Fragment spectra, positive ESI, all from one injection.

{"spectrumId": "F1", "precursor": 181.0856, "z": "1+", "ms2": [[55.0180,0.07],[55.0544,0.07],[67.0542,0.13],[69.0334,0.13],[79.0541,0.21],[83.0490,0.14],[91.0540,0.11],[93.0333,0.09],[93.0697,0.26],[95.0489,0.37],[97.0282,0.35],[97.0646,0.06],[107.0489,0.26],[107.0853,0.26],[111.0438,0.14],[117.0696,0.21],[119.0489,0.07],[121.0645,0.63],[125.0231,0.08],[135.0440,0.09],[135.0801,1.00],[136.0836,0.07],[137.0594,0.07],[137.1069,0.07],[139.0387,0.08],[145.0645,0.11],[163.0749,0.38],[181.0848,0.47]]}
Ion formula C10H13O3+; adduct and structure open. Elutes at 1.8 min.
Peak formulas, by exact mass: 55.0180 C3H3O+ | 55.0544 C4H7+ | 67.0542 C5H7+ | 69.0334 C4H5O+ | 79.0541 C6H7+ | 83.0490 C5H7O+ loss of C5H6O2 | 91.0540 C7H7+ loss of C3H6O3 | 93.0333 C6H5O+ loss of C4H8O2 | 93.0697 C7H9+ loss of C3H4O3 | 95.0489 C6H7O+ loss of C4H6O2 | 97.0282 C5H5O2+ loss of C5H8O | 97.0646 C6H9O+ loss of C4H4O2 | 107.0489 C7H7O+ loss of C3H6O2 | 107.0853 C8H11+ loss of C2H2O3 | 111.0438 C6H7O2+ loss of C4H6O | 117.0696 C9H9+ loss of CH2O2 + H2O | 119.0489 C8H7O+ loss of C2H6O2 | 121.0645 C8H9O+ loss of C2H4O2 | 125.0231 C6H5O3+ loss of C4H8 | 135.0440 C8H7O2+ loss of C2H6O | 135.0801 C9H11O+ loss of CH2O2 | 137.0594 C8H9O2+ loss of C2H4O | 139.0387 C7H7O3+ loss of C3H6 | 145.0645 C10H9O+ loss of 2 H2O | 163.0749 C10H11O2+ loss of H2O | 181.0848 precursor

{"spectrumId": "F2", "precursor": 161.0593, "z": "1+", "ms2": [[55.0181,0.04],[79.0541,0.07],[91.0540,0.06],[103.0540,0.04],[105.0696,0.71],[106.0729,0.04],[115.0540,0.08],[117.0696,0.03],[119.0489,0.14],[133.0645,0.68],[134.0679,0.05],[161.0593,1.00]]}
Ion formula C10H9O2+; adduct and structure open. Elutes at 1.9 min.
Peak formulas, by exact mass: 55.0181 C3H3O+ | 79.0541 C6H7+ loss of C4H2O2 | 91.0540 C7H7+ loss of C3H2O2 | 103.0540 C8H7+ loss of C2H2O2 | 105.0696 C8H9+ loss of C2O2 | 115.0540 C9H7+ loss of CH2O2 | 117.0696 C9H9+ loss of CO2 | 119.0489 C8H7O+ loss of C2H2O | 133.0645 C9H9O+ loss of CO | 161.0593 precursor

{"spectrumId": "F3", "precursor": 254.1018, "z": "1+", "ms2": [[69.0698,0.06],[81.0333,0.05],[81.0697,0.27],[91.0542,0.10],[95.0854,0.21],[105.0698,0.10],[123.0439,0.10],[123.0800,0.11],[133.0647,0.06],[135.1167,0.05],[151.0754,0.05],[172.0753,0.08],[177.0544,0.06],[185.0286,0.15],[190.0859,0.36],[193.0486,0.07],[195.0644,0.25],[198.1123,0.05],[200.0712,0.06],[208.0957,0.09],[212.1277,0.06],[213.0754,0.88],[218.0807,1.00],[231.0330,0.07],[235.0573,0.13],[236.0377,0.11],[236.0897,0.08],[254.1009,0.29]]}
Ion formula C12H16NO5+; adduct and structure open. Elutes at 1.8 min.
Peak formulas, by exact mass: 69.0698 C5H9+ | 81.0333 C5H5O+ | 81.0697 C6H9+ | 91.0542 C7H7+ | 95.0854 C7H11+ | 105.0698 C8H9+ | 123.0439 C7H7O2+ | 123.0800 C8H11O+ | 133.0647 C9H9O+ | 135.1167 C10H15+ | 151.0754 C9H11O2+ | 172.0753 C11H10NO+ loss of CH6O4 | 177.0544 C10H9O3+ loss of C2H7NO2 | 190.0859 C11H12NO2+ loss of CH2O2 + H2O | 193.0486 C10H9O4+ loss of C2H7NO | 195.0644 C10H11O4+ loss of C2H5NO | 198.1123 C10H16NO3+ loss of C2O2 | 200.0712 C12H10NO2+ loss of 3 H2O | 208.0957 C11H14NO3+ loss of CH2O2 | 213.0754 C10H13O5+ loss of C2H3N | 218.0807 C12H12NO3+ loss of 2 H2O | 254.1009 precursor

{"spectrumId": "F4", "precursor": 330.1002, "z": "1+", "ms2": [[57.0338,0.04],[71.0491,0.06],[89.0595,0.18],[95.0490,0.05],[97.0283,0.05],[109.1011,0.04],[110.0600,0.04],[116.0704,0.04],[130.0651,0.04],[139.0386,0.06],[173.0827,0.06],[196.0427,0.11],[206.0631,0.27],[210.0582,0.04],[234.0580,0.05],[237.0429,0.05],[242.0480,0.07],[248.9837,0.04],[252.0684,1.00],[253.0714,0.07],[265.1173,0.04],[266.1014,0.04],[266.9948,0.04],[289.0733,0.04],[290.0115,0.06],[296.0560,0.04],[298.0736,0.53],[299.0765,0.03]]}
Ion C14H20NO6S+, likely [M+H]+ of C14H19NO6S; structure open. Elutes at 1.7 min.
Peak formulas, by exact mass: 71.0491 C4H7O+ | 89.0595 C4H9O2+ | 95.0490 C6H7O+ | 97.0283 C5H5O2+ | 109.1011 C8H13+ | 139.0386 C7H7O3+ | 196.0427 C9H10NO2S+ | 206.0631 C11H12NOS+ | 234.0580 C12H12NO2S+ loss of C2H8O4 | 237.0429 C8H13O6S+ loss of C6H7N | 242.0480 C10H12NO4S+ loss of C4H8O2 | 252.0684 C12H14NO3S+ loss of C2H6O3 | 266.1014 C13H16NO5+ loss of CH4OS | 298.0736 C13H16NO5S+ loss of CH4O

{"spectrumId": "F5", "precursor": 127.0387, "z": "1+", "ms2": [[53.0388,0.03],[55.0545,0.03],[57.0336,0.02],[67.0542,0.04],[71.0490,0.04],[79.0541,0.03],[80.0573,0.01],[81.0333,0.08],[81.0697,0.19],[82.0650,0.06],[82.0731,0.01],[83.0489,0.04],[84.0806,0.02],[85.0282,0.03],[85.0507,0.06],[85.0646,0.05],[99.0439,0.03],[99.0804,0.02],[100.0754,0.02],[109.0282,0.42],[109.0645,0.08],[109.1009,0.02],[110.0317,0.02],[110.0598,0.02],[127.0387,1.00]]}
Ion formula C6H7O3+; adduct and structure open. Elutes at 1.9 min.
Peak formulas, by exact mass: 53.0388 C4H5+ loss of C2H2O3 | 55.0545 C4H7+ loss of C2O3 | 57.0336 C3H5O+ loss of C3H2O2 | 71.0490 C4H7O+ loss of C2O2 | 81.0333 C5H5O+ loss of CH2O2 | 83.0489 C5H7O+ loss of CO2 | 85.0282 C4H5O2+ loss of C2H2O | 99.0439 C5H7O2+ loss of CO | 109.0282 C6H5O2+ loss of H2O | 127.0387 precursor

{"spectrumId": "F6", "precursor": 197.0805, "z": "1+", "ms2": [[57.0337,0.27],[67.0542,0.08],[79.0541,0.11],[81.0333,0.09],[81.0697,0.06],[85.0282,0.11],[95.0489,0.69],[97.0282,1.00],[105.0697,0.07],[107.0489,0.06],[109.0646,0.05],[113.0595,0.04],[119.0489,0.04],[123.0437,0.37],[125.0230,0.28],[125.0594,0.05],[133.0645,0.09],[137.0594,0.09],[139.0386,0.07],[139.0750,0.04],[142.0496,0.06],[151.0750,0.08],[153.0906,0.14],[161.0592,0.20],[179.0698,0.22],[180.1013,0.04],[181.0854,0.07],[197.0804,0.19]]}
Ion formula C10H13O4+; adduct and structure open. Elutes at 1.9 min.
Peak formulas, by exact mass: 57.0337 C3H5O+ | 67.0542 C5H7+ | 79.0541 C6H7+ | 81.0333 C5H5O+ | 81.0697 C6H9+ | 85.0282 C4H5O2+ | 95.0489 C6H7O+ | 97.0282 C5H5O2+ | 105.0697 C8H9+ loss of C2H4O4 | 107.0489 C7H7O+ loss of C3H6O3 | 109.0646 C7H9O+ loss of C3H4O3 | 119.0489 C8H7O+ loss of C2H6O3 | 123.0437 C7H7O2+ loss of C3H6O2 | 125.0230 C6H5O3+ loss of C4H8O | 125.0594 C7H9O2+ loss of C3H4O2 | 133.0645 C9H9O+ loss of CH2O2 + H2O | 137.0594 C8H9O2+ loss of C2H4O2 | 139.0386 C7H7O3+ loss of C3H6O | 139.0750 C8H11O2+ loss of C2H2O2 | 151.0750 C9H11O2+ loss of CH2O2 | 153.0906 C9H13O2+ loss of CO2 | 161.0592 C10H9O2+ loss of 2 H2O | 179.0698 C10H11O3+ loss of H2O | 197.0804 precursor

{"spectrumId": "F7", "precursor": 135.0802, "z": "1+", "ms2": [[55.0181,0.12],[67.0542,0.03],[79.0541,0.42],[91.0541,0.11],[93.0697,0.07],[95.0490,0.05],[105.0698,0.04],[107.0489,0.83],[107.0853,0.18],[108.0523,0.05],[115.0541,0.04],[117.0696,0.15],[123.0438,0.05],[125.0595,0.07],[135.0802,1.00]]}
Ion formula C9H11O+; adduct and structure open. Elutes at 1.8 min.
Peak formulas, by exact mass: 55.0181 C3H3O+ loss of C6H8 | 67.0542 C5H7+ loss of C4H4O | 79.0541 C6H7+ loss of C3H4O | 91.0541 C7H7+ loss of C2H4O | 93.0697 C7H9+ loss of C2H2O | 95.0490 C6H7O+ loss of C3H4 | 105.0698 C8H9+ loss of CH2O | 107.0489 C7H7O+ loss of C2H4 | 107.0853 C8H11+ loss of CO | 117.0696 C9H9+ loss of H2O | 135.0802 precursor

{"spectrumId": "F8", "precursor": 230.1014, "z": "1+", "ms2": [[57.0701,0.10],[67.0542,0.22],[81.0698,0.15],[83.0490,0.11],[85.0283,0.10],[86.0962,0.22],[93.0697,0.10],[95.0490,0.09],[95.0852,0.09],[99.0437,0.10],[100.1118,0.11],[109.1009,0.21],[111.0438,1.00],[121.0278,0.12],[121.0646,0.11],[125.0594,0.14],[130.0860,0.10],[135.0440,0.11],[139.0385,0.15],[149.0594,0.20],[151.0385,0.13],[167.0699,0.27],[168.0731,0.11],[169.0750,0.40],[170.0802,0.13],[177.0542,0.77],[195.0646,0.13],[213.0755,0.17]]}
Ion formula C10H16NO5+; adduct and structure open. Elutes at 1.8 min.
Peak formulas, by exact mass: 57.0701 C4H9+ | 67.0542 C5H7+ | 81.0698 C6H9+ | 83.0490 C5H7O+ | 85.0283 C4H5O2+ | 93.0697 C7H9+ | 95.0490 C6H7O+ | 95.0852 C7H11+ | 99.0437 C5H7O2+ | 109.1009 C8H13+ | 111.0438 C6H7O2+ | 121.0278 C7H5O2+ | 121.0646 C8H9O+ | 125.0594 C7H9O2+ | 135.0440 C8H7O2+ loss of C2H9NO3 | 139.0385 C7H7O3+ loss of C3H9NO2 | 149.0594 C9H9O2+ loss of CH7NO3 | 151.0385 C8H7O3+ loss of C2H9NO2 | 167.0699 C9H11O3+ loss of CH5NO2 | 177.0542 C10H9O3+ loss of 2 H2O + NH3 | 195.0646 C10H11O4+ loss of H2O + NH3 | 213.0755 C10H13O5+ loss of NH3

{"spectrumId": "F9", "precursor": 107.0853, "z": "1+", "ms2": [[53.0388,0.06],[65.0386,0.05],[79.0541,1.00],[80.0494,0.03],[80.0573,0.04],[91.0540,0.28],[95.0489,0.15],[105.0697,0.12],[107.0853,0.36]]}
Ion formula C8H11+; adduct and structure open. Elutes at 1.7 min.
Chance of each structure for C8H12O [M+H-H2O]+: 0.07 2,5-dimethylcyclohexa-2,4-dien-1-ol, CC1=CC=C(C)C(O)C1 | 0.06 1,5-dimethylcyclohexa-2,4-dien-1-ol, CC1=CC=CC(C)(O)C1 | 0.05 1,4-dimethylcyclohexa-2,4-dien-1-ol, CC1=CCC(C)(O)C=C1 | 0.82 not listed
Peak formulas, by exact mass: 53.0388 C4H5+ loss of C4H6 | 65.0386 C5H5+ loss of C3H6 | 79.0541 C6H7+ loss of C2H4 | 91.0540 C7H7+ loss of CH4 | 107.0853 precursor

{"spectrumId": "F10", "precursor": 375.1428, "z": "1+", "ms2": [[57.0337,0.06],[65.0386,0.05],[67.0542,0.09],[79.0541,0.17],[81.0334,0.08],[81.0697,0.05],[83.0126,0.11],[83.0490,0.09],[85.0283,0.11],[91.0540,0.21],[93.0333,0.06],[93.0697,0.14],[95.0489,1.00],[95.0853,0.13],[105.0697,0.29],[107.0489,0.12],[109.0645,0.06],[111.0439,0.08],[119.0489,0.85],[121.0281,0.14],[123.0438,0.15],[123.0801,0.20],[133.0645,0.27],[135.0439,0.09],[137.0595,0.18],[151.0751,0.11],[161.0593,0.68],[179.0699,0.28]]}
Ion formula probably C20H23O7+. Elutes at 2.1 min.
Peak formulas, by exact mass: 57.0337 C3H5O+ | 65.0386 C5H5+ | 67.0542 C5H7+ | 79.0541 C6H7+ | 81.0334 C5H5O+ | 81.0697 C6H9+ | 83.0126 C4H3O2+ | 83.0490 C5H7O+ | 85.0283 C4H5O2+ | 91.0540 C7H7+ | 93.0333 C6H5O+ | 93.0697 C7H9+ | 95.0489 C6H7O+ | 95.0853 C7H11+ | 105.0697 C8H9+ | 107.0489 C7H7O+ | 109.0645 C7H9O+ | 111.0439 C6H7O2+ | 119.0489 C8H7O+ | 121.0281 C7H5O2+ | 123.0438 C7H7O2+ | 123.0801 C8H11O+ | 133.0645 C9H9O+ | 135.0439 C8H7O2+ | 137.0595 C8H9O2+ | 151.0751 C9H11O2+ | 161.0593 C10H9O2+ | 179.0699 C10H11O3+

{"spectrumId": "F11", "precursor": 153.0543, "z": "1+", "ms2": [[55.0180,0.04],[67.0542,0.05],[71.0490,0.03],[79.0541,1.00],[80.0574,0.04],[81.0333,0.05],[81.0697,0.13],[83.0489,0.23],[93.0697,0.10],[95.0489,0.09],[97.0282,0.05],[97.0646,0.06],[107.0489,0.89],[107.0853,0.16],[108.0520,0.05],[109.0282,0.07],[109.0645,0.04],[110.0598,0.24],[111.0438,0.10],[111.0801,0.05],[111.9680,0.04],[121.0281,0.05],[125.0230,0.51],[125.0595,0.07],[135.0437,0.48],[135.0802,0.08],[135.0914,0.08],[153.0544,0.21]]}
Ion formula C8H9O3+; adduct and structure open. Elutes at 1.8 min.
Peak formulas, by exact mass: 67.0542 C5H7+ loss of C3H2O3 | 79.0541 C6H7+ loss of C2H2O3 | 81.0333 C5H5O+ loss of C3H4O2 | 81.0697 C6H9+ loss of C2O3 | 83.0489 C5H7O+ loss of C3H2O2 | 95.0489 C6H7O+ loss of C2H2O2 | 97.0282 C5H5O2+ loss of C3H4O | 97.0646 C6H9O+ loss of C2O2 | 107.0489 C7H7O+ loss of CH2O2 | 109.0282 C6H5O2+ loss of C2H4O | 109.0645 C7H9O+ loss of CO2 | 111.0438 C6H7O2+ loss of C2H2O | 121.0281 C7H5O2+ loss of CH4O | 125.0230 C6H5O3+ loss of C2H4 | 125.0595 C7H9O2+ loss of CO | 135.0437 C8H7O2+ loss of H2O | 153.0544 precursor

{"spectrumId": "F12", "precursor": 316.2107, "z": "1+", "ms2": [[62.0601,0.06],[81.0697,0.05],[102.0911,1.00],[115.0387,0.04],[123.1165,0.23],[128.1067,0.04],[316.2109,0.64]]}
Ion C16H30NO5+, likely [M+H]+ of C16H29NO5; structure open. Class: Fatty Acyls. Elutes at 2.1 min.
Chance of each structure for C16H29NO5 [M+H]+: 0.11 COC(=O)CCC(=O)OCCN1C(C)(C)CC(O)CC1(C)C | 0.03 CC1(C)CC(OC(=O)CCCC(=O)O)CC(C)(C)N1CCO (in silico) | 0.03 COC(=O)CCC(=O)OC1CC(C)(C)N(CCO)C(C)(C)C1 (in silico) | 0.83 not listed
Peak formulas, by exact mass: 62.0601 C2H8NO+ | 81.0697 C6H9+ | 102.0911 C5H12NO+ | 123.1165 C9H15+ | 316.2109 precursor

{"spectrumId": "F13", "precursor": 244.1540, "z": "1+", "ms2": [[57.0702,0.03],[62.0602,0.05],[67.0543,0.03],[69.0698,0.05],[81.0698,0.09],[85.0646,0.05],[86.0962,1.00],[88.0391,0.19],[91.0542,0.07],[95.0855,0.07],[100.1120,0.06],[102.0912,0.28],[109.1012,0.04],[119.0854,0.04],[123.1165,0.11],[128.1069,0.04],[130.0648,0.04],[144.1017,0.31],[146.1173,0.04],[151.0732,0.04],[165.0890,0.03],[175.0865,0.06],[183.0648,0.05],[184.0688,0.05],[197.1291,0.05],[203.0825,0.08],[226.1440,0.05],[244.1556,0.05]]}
Ion formula C12H22NO4+; adduct and structure open. Class: Carboxylic acids and derivatives. Elutes at 1.8 min.
Peak formulas, by exact mass: 62.0602 C2H8NO+ | 69.0698 C5H9+ | 81.0698 C6H9+ | 85.0646 C5H9O+ | 86.0962 C5H12N+ | 88.0391 C3H6NO2+ | 91.0542 C7H7+ | 95.0855 C7H11+ | 100.1120 C6H14N+ | 102.0912 C5H12NO+ | 119.0854 C9H11+ | 123.1165 C9H15+ | 128.1069 C7H14NO+ | 144.1017 C7H14NO2+ | 146.1173 C7H16NO2+ loss of C5H6O2 | 226.1440 C12H20NO3+ loss of H2O | 244.1556 precursor

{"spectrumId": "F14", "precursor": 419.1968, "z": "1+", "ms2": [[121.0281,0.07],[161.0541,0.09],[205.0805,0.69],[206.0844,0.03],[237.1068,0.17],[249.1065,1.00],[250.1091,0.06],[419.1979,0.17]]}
No annotation. Elutes at 2.1 min.

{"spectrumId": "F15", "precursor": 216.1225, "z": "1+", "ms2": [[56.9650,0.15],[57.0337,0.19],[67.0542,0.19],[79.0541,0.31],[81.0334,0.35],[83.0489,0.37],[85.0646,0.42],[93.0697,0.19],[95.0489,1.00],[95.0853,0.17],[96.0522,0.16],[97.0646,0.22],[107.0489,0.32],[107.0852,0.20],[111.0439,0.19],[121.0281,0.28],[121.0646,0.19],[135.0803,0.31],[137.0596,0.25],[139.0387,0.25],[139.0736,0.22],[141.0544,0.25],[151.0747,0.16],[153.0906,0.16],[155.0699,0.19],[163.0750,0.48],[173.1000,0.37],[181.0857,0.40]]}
Ion C10H18NO4+, likely [M+NH4]+ of C10H14O4; structure open. Elutes at 1.9 min.
Peak formulas, by exact mass: 57.0337 C3H5O+ | 67.0542 C5H7+ | 79.0541 C6H7+ | 81.0334 C5H5O+ | 83.0489 C5H7O+ | 85.0646 C5H9O+ | 93.0697 C7H9+ | 95.0489 C6H7O+ | 95.0853 C7H11+ | 97.0646 C6H9O+ | 107.0489 C7H7O+ | 107.0852 C8H11+ | 111.0439 C6H7O2+ | 121.0281 C7H5O2+ loss of C3H13NO2 | 121.0646 C8H9O+ loss of C2H9NO3 | 135.0803 C9H11O+ loss of CH7NO3 | 137.0596 C8H9O2+ loss of C2H9NO2 | 139.0387 C7H7O3+ loss of C3H11NO | 141.0544 C7H9O3+ loss of C3H9NO | 151.0747 C9H11O2+ loss of CH7NO2 | 153.0906 C9H13O2+ loss of CH5NO2 | 155.0699 C8H11O3+ loss of C2H7NO | 163.0750 C10H11O2+ loss of 2 H2O + NH3 | 181.0857 C10H13O3+ loss of H2O + NH3

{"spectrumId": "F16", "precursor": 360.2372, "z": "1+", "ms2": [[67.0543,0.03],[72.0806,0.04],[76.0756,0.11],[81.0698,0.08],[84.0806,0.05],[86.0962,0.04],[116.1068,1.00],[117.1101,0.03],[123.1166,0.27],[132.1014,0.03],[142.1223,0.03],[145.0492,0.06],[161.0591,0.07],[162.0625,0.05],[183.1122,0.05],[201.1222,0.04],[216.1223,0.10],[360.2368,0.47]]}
Ion C18H34NO6+, likely [M+H]+ of C18H33NO6; structure open. Elutes at 2.2 min.
Peak formulas, by exact mass: 76.0756 C3H10NO+ | 81.0698 C6H9+ | 84.0806 C5H10N+ | 116.1068 C6H14NO+ | 123.1166 C9H15+ | 145.0492 C6H9O4+ | 161.0591 C10H9O2+ | 216.1223 C10H18NO4+ | 360.2368 precursor

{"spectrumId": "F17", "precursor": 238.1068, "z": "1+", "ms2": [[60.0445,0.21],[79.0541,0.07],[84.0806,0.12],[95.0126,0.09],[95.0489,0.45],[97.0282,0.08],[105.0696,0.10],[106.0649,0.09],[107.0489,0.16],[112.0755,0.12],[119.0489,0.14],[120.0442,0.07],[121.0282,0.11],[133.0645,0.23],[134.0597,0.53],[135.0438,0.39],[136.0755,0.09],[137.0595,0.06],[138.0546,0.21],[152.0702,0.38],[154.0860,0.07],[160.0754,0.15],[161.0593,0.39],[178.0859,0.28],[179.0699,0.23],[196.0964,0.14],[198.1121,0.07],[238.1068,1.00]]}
Ion formula C12H16NO4+; adduct and structure open. Elutes at 2.1 min.
Peak formulas, by exact mass: 60.0445 C2H6NO+ | 79.0541 C6H7+ | 84.0806 C5H10N+ | 95.0126 C5H3O2+ | 95.0489 C6H7O+ | 97.0282 C5H5O2+ | 105.0696 C8H9+ | 106.0649 C7H8N+ | 107.0489 C7H7O+ | 112.0755 C6H10NO+ | 119.0489 C8H7O+ | 120.0442 C7H6NO+ | 121.0282 C7H5O2+ | 133.0645 C9H9O+ | 134.0597 C8H8NO+ | 135.0438 C8H7O2+ | 136.0755 C8H10NO+ | 137.0595 C8H9O2+ | 138.0546 C7H8NO2+ | 152.0702 C8H10NO2+ loss of C4H6O2 | 154.0860 C8H12NO2+ loss of C4H4O2 | 160.0754 C10H10NO+ loss of C2H6O3 | 161.0593 C10H9O2+ loss of C2H7NO2 | 178.0859 C10H12NO2+ loss of C2H4O2 | 179.0699 C10H11O3+ loss of C2H5NO | 196.0964 C10H14NO3+ loss of C2H2O | 238.1068 precursor

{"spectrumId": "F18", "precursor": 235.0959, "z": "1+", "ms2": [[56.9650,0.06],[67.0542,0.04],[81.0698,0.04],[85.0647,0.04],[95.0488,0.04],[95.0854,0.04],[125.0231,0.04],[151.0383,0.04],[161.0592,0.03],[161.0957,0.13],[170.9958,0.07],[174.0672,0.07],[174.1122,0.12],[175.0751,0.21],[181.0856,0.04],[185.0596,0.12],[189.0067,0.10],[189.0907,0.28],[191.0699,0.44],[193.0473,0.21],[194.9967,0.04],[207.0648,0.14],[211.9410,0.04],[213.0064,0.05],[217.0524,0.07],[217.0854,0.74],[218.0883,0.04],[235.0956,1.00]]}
Ion C13H15O4+, likely [M+H]+ of C13H14O4; structure open. Elutes at 1.6 min.
Peak formulas, by exact mass: 67.0542 C5H7+ | 81.0698 C6H9+ | 85.0647 C5H9O+ | 95.0488 C6H7O+ | 95.0854 C7H11+ | 125.0231 C6H5O3+ | 151.0383 C8H7O3+ loss of C5H8O | 161.0592 C10H9O2+ loss of C3H6O2 | 161.0957 C11H13O+ loss of C2H2O3 | 175.0751 C11H11O2+ loss of C2H4O2 | 181.0856 C10H13O3+ loss of C3H2O | 185.0596 C12H9O2+ loss of CH6O2 | 189.0907 C12H13O2+ loss of CH2O2 | 191.0699 C11H11O3+ loss of C2H4O | 207.0648 C11H11O4+ loss of C2H4 | 217.0854 C13H13O3+ loss of H2O | 235.0956 precursor

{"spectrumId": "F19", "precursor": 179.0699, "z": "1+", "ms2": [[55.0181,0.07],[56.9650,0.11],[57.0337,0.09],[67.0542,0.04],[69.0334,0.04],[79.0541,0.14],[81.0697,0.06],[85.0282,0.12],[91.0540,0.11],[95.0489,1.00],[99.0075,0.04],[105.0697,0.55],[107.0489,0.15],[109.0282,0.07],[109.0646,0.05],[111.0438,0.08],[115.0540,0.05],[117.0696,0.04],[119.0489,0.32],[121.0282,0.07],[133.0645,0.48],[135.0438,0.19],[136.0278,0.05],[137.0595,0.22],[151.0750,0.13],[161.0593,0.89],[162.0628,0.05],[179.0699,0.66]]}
Ion formula C10H11O3+; adduct and structure open. Elutes at 2.0 min.
Peak formulas, by exact mass: 55.0181 C3H3O+ | 57.0337 C3H5O+ | 67.0542 C5H7+ | 69.0334 C4H5O+ | 79.0541 C6H7+ | 81.0697 C6H9+ loss of C4H2O3 | 85.0282 C4H5O2+ loss of C6H6O | 91.0540 C7H7+ loss of C3H4O3 | 95.0489 C6H7O+ loss of C4H4O2 | 105.0697 C8H9+ loss of C2H2O3 | 107.0489 C7H7O+ loss of C3H4O2 | 109.0282 C6H5O2+ loss of C4H6O | 109.0646 C7H9O+ loss of C3H2O2 | 111.0438 C6H7O2+ loss of C4H4O | 115.0540 C9H7+ loss of CH2O2 + H2O | 119.0489 C8H7O+ loss of C2H4O2 | 121.0282 C7H5O2+ loss of C3H6O | 133.0645 C9H9O+ loss of CH2O2 | 135.0438 C8H7O2+ loss of C2H4O | 137.0595 C8H9O2+ loss of C2H2O | 151.0750 C9H11O2+ loss of CO | 161.0593 C10H9O2+ loss of H2O | 179.0699 precursor

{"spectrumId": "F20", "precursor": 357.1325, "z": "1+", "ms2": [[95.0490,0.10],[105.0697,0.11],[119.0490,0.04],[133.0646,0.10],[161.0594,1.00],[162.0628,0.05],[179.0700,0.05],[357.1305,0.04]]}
Ion formula C20H21O6+; adduct and structure open. Elutes at 2.2 min.
Peak formulas, by exact mass: 95.0490 C6H7O+ | 105.0697 C8H9+ | 119.0490 C8H7O+ | 133.0646 C9H9O+ | 161.0594 C10H9O2+ | 179.0700 C10H11O3+ | 357.1305 precursor

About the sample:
Source: Alternaria
Acquired on: Q Exactive
Preparation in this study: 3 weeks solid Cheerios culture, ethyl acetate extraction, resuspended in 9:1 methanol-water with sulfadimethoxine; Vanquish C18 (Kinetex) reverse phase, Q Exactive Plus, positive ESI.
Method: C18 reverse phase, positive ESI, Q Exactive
Material: fungal culture extract
Extract: ethyl acetate
Time: 3 weeks
Study: Chemical and Genetic Fungal Diversity
Repository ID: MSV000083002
